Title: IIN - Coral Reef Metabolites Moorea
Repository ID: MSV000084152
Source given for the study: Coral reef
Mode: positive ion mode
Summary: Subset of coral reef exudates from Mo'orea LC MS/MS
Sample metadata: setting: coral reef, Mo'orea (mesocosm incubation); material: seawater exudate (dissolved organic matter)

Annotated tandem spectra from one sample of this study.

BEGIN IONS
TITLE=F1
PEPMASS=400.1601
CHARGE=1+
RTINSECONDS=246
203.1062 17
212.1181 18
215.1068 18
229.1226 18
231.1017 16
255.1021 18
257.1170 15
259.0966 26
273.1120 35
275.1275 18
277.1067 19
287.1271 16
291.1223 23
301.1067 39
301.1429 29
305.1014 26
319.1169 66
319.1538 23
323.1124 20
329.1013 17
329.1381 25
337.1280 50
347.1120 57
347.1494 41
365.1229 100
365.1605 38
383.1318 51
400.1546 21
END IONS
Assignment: Ion C18H26NO9+, likely [M+NH4]+ of C18H22O9; structure open.
Fragment ions: 203.1062 C13H15O2+; 215.1068 C14H15O2+; 229.1226 C15H17O2+; 231.1017 C14H15O3+; 255.1021 C16H15O3+; 257.1170 C16H17O3+; 259.0966 C15H15O4+; 273.1120 C16H17O4+; 275.1275 C16H19O4+; 277.1067 C15H17O5+; 287.1271 C17H19O4+; 291.1223 C16H19O5+; 301.1067 C17H17O5+ loss of CH9NO4; 305.1014 C16H17O6+ loss of C2H9NO3; 319.1169 C17H19O6+ loss of CH7NO3; 323.1124 C16H19O7+ loss of C2H7NO2; 329.1013 C18H17O6+ loss of H9NO3; 337.1280 C17H21O7+ loss of CH5NO2; 347.1120 C18H19O7+ loss of 2 H2O + NH3; 365.1229 C18H21O8+ loss of H2O + NH3

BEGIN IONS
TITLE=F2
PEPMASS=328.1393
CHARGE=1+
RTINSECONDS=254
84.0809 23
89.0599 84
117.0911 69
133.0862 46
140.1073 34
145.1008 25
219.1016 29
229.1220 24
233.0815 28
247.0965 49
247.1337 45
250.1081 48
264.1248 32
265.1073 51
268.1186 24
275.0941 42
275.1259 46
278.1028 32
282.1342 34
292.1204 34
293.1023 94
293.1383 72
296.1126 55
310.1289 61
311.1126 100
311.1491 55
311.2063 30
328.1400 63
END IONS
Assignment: The ion is C15H22NO7+.
Fragment ions: 89.0599 C4H9O2+; 117.0911 C6H13O2+; 133.0862 C6H13O3+; 145.1008 C11H13+; 219.1016 C13H15O3+; 233.0815 C13H13O4+ loss of C2H9NO3; 247.0965 C14H15O4+ loss of CH7NO3; 250.1081 C13H16NO4+ loss of C2H6O3; 265.1073 C14H17O5+ loss of CH5NO2; 268.1186 C13H18NO5+ loss of C2H4O2; 278.1028 C14H16NO5+ loss of CH6O2; 282.1342 C14H20NO5+ loss of CH2O2; 293.1023 C15H17O6+ loss of H2O + NH3; 296.1126 C14H18NO6+ loss of CH4O; 310.1289 C15H20NO6+ loss of H2O; 311.1126 C15H19O7+ loss of NH3; 328.1400 C15H22NO7+ precursor

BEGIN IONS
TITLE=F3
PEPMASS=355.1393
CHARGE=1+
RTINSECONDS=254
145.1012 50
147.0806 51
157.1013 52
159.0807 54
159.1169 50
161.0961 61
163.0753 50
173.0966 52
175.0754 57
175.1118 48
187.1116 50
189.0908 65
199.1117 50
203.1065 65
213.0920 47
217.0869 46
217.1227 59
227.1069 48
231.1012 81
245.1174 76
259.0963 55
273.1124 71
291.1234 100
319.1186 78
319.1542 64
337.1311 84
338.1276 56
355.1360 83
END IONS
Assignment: The ion is C17H23O8+.
Fragment ions: 145.1012 C11H13+; 147.0806 C10H11O+; 157.1013 C12H13+; 159.0807 C11H11O+; 159.1169 C12H15+; 161.0961 C11H13O+; 163.0753 C10H11O2+; 173.0966 C12H13O+; 175.0754 C11H11O2+; 175.1118 C12H15O+; 187.1116 C13H15O+; 189.0908 C12H13O2+; 199.1117 C14H15O+; 203.1065 C13H15O2+; 213.0920 C14H13O2+; 217.0869 C13H13O3+; 217.1227 C14H17O2+; 227.1069 C15H15O2+; 231.1012 C14H15O3+; 245.1174 C15H17O3+; 259.0963 C15H15O4+ loss of C2H8O4; 273.1124 C16H17O4+ loss of CH6O4; 291.1234 C16H19O5+ loss of CH2O2 + H2O; 319.1186 C17H19O6+ loss of 2 H2O; 355.1360 C17H23O8+ precursor
